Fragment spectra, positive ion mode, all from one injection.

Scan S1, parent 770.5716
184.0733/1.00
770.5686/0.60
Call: Ion C43H81NO8P+, likely [M+H]+ of C43H80NO8P; structure open. Class: Glycerophospholipids.
Peak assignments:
- 184.0733 = C5H15NO4P+
- 770.5686 = C43H81NO8P+ (precursor)

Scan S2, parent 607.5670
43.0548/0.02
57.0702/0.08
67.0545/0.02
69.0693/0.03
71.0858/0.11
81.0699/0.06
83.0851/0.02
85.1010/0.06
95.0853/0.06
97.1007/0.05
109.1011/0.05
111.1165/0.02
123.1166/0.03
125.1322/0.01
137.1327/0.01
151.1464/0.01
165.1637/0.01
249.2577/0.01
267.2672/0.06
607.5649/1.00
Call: Ion formula C39H75O4+; adduct and structure open.
Peak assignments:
- 43.0548 = C3H7+
- 57.0702 = C4H9+
- 67.0545 = C5H7+
- 69.0693 = C5H9+
- 71.0858 = C5H11+
- 81.0699 = C6H9+
- 83.0851 = C6H11+
- 85.1010 = C6H13+
- 95.0853 = C7H11+
- 97.1007 = C7H13+
- 109.1011 = C8H13+
- 111.1165 = C8H15+
- 123.1166 = C9H15+
- 125.1322 = C9H17+
- 137.1327 = C10H17+
- 165.1637 = C12H21+
- 249.2577 = C18H33+
- 267.2672 = C18H35O+
- 607.5649 = C39H75O4+ (precursor)

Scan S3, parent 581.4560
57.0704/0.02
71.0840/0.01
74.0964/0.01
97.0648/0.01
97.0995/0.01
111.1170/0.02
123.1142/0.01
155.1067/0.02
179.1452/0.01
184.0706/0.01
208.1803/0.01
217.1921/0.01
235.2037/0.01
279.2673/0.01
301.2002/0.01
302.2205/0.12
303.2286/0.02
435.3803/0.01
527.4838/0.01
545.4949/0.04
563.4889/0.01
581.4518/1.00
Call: Ion formula C36H62NaO4+; adduct and structure open. Another ion of the same compound would help confirm this.
Peak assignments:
- 57.0704 = C4H9+
- 97.0648 = C6H9O+
- 111.1170 = C8H15+
- 155.1067 = C9H15O2+
- 235.2037 = C14H28NaO+
- 279.2673 = C19H35O+
- 303.2286 = C18H32NaO2+
- 435.3803 = C26H52NaO3+
- 581.4518 = C36H62NaO4+ (precursor)

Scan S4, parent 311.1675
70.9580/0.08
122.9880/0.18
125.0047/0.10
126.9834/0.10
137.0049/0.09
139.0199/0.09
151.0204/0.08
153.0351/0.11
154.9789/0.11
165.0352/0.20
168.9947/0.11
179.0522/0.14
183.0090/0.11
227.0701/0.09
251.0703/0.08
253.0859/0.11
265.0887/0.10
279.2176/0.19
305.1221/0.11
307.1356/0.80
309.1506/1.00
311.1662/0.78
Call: No confident match or formula.

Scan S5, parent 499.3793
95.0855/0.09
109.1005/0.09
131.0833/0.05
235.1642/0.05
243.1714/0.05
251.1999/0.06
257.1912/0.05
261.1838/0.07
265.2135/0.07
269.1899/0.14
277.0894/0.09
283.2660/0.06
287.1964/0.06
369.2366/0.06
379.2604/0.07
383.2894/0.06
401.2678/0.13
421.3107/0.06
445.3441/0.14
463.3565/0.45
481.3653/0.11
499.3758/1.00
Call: Ion formula C32H51O4+; adduct and structure open.
Peak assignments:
- 95.0855 = C7H11+
- 109.1005 = C8H13+
- 251.1999 = C16H27O2+
- 261.1838 = C17H25O2+
- 269.1899 = C19H25O+
- 401.2678 = C25H37O4+ (C7H14 lost)
- 421.3107 = C29H41O2+ (C3H10O2 lost)
- 463.3565 = C32H47O2+ (2 H2O lost)
- 499.3758 = C32H51O4+ (precursor)

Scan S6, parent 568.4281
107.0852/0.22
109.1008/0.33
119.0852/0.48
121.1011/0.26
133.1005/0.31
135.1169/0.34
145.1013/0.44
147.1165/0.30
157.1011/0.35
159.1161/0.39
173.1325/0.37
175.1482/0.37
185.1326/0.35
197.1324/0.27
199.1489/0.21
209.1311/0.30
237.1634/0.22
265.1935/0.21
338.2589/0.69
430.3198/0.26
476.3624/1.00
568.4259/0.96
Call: Formula C28H51F2N9O ([M+H]+), rings plus double bonds: 7. No structure assigned.
Peak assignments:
- 107.0852 = C8H11+
- 109.1008 = C8H13+
- 119.0852 = C9H11+
- 121.1011 = C9H13+
- 133.1005 = C10H13+
- 147.1165 = C11H15+
- 159.1161 = C12H15+
- 209.1311 = C6H15F2N6+
- 265.1935 = C10H23F2N6+
- 430.3198 = C19H38F2N9+
- 568.4259 = C28H52F2N9O+ (precursor)

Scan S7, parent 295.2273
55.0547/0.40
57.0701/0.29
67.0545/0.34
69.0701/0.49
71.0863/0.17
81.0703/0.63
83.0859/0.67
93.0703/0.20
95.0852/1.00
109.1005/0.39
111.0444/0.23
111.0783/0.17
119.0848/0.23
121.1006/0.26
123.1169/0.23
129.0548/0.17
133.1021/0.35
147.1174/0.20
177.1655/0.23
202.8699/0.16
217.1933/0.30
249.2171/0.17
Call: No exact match. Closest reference: MG 16:1 ([M+H-H2O]+ 311.2581), shifted by -16.0313 (-CH4). That gives C18H31O3+. The formula is firmer than the structure.
Peak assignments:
- 55.0547 = C4H7+
- 57.0701 = C4H9+
- 67.0545 = C5H7+
- 69.0701 = C5H9+
- 71.0863 = C5H11+
- 81.0703 = C6H9+
- 83.0859 = C6H11+
- 93.0703 = C7H9+
- 95.0852 = C7H11+
- 109.1005 = C8H13+
- 119.0848 = C9H11+
- 121.1006 = C9H13+
- 123.1169 = C9H15+
- 147.1174 = C11H15+

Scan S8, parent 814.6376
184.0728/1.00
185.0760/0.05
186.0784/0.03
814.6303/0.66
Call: Ion C46H89NO8P+, likely [M+H]+ of C46H88NO8P; structure open.
Peak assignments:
- 184.0728 = C5H15NO4P+
- 814.6303 = C46H89NO8P+ (precursor)

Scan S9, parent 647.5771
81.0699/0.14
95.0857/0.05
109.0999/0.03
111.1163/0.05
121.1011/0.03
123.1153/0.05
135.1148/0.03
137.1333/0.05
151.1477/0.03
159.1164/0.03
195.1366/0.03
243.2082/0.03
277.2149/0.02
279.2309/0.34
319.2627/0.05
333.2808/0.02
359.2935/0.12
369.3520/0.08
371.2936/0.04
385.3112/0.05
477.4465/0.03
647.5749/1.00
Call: Best ion formula, uncertain: C45H75O2+.
Peak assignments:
- 81.0699 = C6H9+
- 95.0857 = C7H11+
- 111.1163 = C8H15+
- 121.1011 = C9H13+
- 137.1333 = C10H17+
- 151.1477 = C11H19+
- 159.1164 = C12H15+
- 279.2309 = C18H31O2+
- 319.2627 = C21H35O2+
- 359.2935 = C24H39O2+
- 369.3520 = C27H45+
- 371.2936 = C25H39O2+
- 477.4465 = C35H57+
- 647.5749 = C45H75O2+ (precursor)

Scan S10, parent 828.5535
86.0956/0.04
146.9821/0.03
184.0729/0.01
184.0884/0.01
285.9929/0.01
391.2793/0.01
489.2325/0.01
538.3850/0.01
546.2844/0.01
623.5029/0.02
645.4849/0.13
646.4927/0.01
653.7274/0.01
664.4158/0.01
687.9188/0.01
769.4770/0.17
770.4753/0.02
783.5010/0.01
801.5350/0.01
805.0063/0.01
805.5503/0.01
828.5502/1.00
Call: Ion formula C46H80NNaO8P+; adduct and structure open.
Peak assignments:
- 86.0956 = C5H12N+
- 146.9821 = C2H5NaO4P+
- 623.5029 = C41H67O4+
- 646.4927 = C37H70NNaO4P+
- 769.4770 = C43H71NaO8P+ (C3H9N lost)
- 828.5502 = C46H80NNaO8P+ (precursor)

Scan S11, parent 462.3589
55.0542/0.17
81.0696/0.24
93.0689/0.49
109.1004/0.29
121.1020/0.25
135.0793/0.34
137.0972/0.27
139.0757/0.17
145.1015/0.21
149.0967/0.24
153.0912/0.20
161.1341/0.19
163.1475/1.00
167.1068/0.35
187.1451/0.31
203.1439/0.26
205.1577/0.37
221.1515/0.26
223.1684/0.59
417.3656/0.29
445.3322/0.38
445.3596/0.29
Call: Ion formula C28H48NO4+; adduct and structure open.
Peak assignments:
- 55.0542 = C4H7+
- 81.0696 = C6H9+
- 93.0689 = C7H9+
- 109.1004 = C8H13+
- 121.1020 = C9H13+
- 135.0793 = C9H11O+
- 139.0757 = C8H11O2+
- 145.1015 = C11H13+
- 149.0967 = C10H13O+
- 153.0912 = C9H13O2+
- 163.1475 = C12H19+
- 167.1068 = C10H15O2+
- 205.1577 = C14H21O+
- 223.1684 = C14H23O2+
- 445.3322 = C28H45O4+ (NH3 lost)

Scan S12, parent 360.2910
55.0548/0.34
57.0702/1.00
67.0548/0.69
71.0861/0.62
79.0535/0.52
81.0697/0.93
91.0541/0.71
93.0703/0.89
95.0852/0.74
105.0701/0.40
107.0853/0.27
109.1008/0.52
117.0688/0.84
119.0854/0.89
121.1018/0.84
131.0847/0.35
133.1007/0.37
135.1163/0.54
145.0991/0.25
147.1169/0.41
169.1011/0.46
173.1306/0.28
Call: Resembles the [M+H]+ spectrum of FA 20:4 amide of glycine (m/z 362.2690); the precursor differs by +CH2 -O. That gives C23H37NO2 ([M+H]+). The scaffold is a hypothesis.
Peak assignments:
- 55.0548 = C4H7+
- 57.0702 = C4H9+
- 67.0548 = C5H7+
- 71.0861 = C5H11+
- 79.0535 = C6H7+
- 81.0697 = C6H9+
- 91.0541 = C7H7+
- 93.0703 = C7H9+
- 95.0852 = C7H11+
- 105.0701 = C8H9+
- 107.0853 = C8H11+
- 109.1008 = C8H13+
- 117.0688 = C9H9+
- 119.0854 = C9H11+
- 121.1018 = C9H13+
- 131.0847 = C10H11+
- 133.1007 = C10H13+
- 135.1163 = C10H15+
- 147.1169 = C11H15+

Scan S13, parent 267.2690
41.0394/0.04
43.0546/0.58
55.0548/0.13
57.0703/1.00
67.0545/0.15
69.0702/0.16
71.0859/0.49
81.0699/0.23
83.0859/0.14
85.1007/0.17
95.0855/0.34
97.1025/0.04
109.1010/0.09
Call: Ion formula C18H35O+; adduct and structure open.
Peak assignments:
- 43.0546 = C3H7+
- 55.0548 = C4H7+
- 57.0703 = C4H9+
- 67.0545 = C5H7+
- 69.0702 = C5H9+
- 71.0859 = C5H11+
- 81.0699 = C6H9+
- 83.0859 = C6H11+
- 85.1007 = C6H13+
- 95.0855 = C7H11+
- 109.1010 = C8H13+

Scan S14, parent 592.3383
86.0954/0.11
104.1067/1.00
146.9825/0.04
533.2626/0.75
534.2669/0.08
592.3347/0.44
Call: Lipid LPC 22:5 (C30H52NO7P, [M+Na]+); chains and positions are not fixed. Another ion of the same compound would help confirm this.
Peak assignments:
- 86.0954 = C5H12N+
- 104.1067 = C5H14NO+
- 146.9825 = C2H5NaO4P+
- 533.2626 = C27H43NaO7P+ (C3H9N lost)
- 592.3347 = C30H52NNaO7P+ (precursor)

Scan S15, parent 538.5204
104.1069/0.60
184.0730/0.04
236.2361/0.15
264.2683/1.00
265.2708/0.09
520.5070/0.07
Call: Lipid: Cer 18:1;O2/16:0 (C34H67NO3, [M+H]+). Double-bond positions are not determined.
Peak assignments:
- 236.2361 = C16H30N+
- 264.2683 = C18H34N+
- 520.5070 = C34H66NO2+ (H2O lost)

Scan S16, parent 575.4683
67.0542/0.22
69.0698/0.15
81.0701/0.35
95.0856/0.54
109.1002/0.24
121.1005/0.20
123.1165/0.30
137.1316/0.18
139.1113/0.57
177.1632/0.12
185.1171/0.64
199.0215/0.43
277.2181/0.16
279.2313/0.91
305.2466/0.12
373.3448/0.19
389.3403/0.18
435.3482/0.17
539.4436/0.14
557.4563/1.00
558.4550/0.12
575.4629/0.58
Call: Unknown.

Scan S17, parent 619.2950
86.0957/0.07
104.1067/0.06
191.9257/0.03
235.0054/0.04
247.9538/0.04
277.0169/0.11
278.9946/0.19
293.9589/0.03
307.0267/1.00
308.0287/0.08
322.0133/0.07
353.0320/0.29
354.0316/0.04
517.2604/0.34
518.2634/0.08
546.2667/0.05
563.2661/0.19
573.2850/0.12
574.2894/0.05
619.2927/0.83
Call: No confident match or formula.

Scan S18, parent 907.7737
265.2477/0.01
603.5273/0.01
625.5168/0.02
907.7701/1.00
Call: Best ion formula, uncertain: C57H104NaO6+.

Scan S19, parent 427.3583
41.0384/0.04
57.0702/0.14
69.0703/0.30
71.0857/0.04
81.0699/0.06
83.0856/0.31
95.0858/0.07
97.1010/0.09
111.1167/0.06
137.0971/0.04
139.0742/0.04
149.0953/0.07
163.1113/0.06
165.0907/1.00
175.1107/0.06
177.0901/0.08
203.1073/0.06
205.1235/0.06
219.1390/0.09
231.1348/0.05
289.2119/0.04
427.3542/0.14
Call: Ion formula C29H47O2+; adduct and structure open. May be an in-source fragment.
Peak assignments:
- 41.0384 = C3H5+
- 57.0702 = C4H9+
- 69.0703 = C5H9+
- 71.0857 = C5H11+
- 81.0699 = C6H9+
- 83.0856 = C6H11+
- 95.0858 = C7H11+
- 97.1010 = C7H13+
- 111.1167 = C8H15+
- 149.0953 = C10H13O+
- 163.1113 = C11H15O+
- 165.0907 = C10H13O2+
- 175.1107 = C12H15O+
- 177.0901 = C11H13O2+
- 203.1073 = C13H15O2+
- 427.3542 = C29H47O2+ (precursor)

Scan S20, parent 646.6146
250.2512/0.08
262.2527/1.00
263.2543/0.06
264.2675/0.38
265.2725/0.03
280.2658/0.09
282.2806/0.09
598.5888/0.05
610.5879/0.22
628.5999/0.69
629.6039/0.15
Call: Lipid Cer 42:3;O2 (C42H79NO3, [M+H]+); chains and positions are not fixed.
Peak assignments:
- 262.2527 = C18H32N+
- 264.2675 = C18H34N+

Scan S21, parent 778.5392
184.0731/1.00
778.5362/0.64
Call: Ion C44H77NO8P+, likely [M+H]+ of C44H76NO8P; structure open.
Peak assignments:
- 184.0731 = C5H15NO4P+
- 778.5362 = C44H77NO8P+ (precursor)

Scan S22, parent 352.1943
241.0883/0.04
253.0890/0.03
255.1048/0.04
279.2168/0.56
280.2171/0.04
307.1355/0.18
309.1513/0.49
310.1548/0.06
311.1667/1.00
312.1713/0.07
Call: Unassigned.

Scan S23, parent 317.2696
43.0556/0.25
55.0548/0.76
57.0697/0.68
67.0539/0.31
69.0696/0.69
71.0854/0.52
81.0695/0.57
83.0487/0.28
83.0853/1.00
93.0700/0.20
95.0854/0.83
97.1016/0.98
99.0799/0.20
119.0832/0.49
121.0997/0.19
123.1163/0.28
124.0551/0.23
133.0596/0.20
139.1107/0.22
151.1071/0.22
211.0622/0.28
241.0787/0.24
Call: Ion C18H37O4+, likely [M+H]+ of C18H36O4; structure open. Class: Fatty Acyls.
Peak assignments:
- 55.0548 = C4H7+
- 57.0697 = C4H9+
- 67.0539 = C5H7+
- 69.0696 = C5H9+
- 71.0854 = C5H11+
- 81.0695 = C6H9+
- 83.0487 = C5H7O+
- 83.0853 = C6H11+
- 93.0700 = C7H9+
- 95.0854 = C7H11+
- 97.1016 = C7H13+
- 99.0799 = C6H11O+
- 123.1163 = C9H15+
- 139.1107 = C9H15O+
Structure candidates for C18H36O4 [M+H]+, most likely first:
- 9,10-Dihydroxystearic acid, CCCCCCCCC(O)C(O)CCCCCCCC(=O)O, p=12%
- 12,13-dihydroxy stearic acid, CCCCCC(O)C(O)CCCCCCCCCCC(=O)O, p=3%
- other, p=85%

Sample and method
Organism: Homo sapiens
Instrument: 6545 Q-TOF LC/MS
Dose: 05 uL injection
Dataset: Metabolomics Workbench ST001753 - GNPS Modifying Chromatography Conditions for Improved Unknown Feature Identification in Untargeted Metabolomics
